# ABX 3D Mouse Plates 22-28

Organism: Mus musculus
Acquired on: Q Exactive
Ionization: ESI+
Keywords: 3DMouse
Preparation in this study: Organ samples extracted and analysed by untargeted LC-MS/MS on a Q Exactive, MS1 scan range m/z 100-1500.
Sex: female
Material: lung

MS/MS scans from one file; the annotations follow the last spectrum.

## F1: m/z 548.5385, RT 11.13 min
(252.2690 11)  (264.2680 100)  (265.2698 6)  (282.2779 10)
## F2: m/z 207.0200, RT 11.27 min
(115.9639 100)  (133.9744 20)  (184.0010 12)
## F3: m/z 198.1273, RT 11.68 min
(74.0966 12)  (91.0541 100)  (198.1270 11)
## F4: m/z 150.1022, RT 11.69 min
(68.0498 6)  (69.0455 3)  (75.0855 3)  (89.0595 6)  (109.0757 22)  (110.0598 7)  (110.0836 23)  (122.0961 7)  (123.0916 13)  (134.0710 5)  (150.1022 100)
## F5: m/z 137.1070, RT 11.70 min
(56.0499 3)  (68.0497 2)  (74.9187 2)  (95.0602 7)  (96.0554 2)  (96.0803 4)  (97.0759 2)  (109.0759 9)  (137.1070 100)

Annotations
F1 (548.5385): Cer 18:1;O2/18:0, C36H71NO3, [M+H-H2O]+; ceramide by its class-specific fragments.
Fragment ions: 252.2690 C17H34N+; 264.2680 C18H34N+; 282.2779 C18H36NO+
F2 (207.0200): Not annotated.
F3 (198.1273): The ion is C14H16N+. Class: Benzene and substituted derivatives. (p = 1.00).
Fragment ions: 91.0541 C7H7+; 198.1270 C14H16N+ (precursor)
F4 (150.1022): The ion is C8H12N3+.
Fragment ions: 68.0498 C4H6N+ loss of C4H6N2; 69.0455 C3H5N2+ loss of C5H7N; 109.0757 C6H9N2+ loss of C2H3N; 123.0916 C7H11N2+ loss of HCN; 134.0710 C7H8N3+ loss of CH4; 150.1022 C8H12N3+ (precursor)
F5 (137.1070): The ion is C8H13N2+.
Fragment ions: 56.0499 C3H6N+ loss of C5H7N; 68.0497 C4H6N+ loss of C4H7N; 95.0602 C5H7N2+ loss of C3H6; 96.0803 C6H10N+ loss of C2H3N; 97.0759 C5H9N2+ loss of C3H4; 109.0759 C6H9N2+ loss of C2H4; 137.1070 C8H13N2+ (precursor)
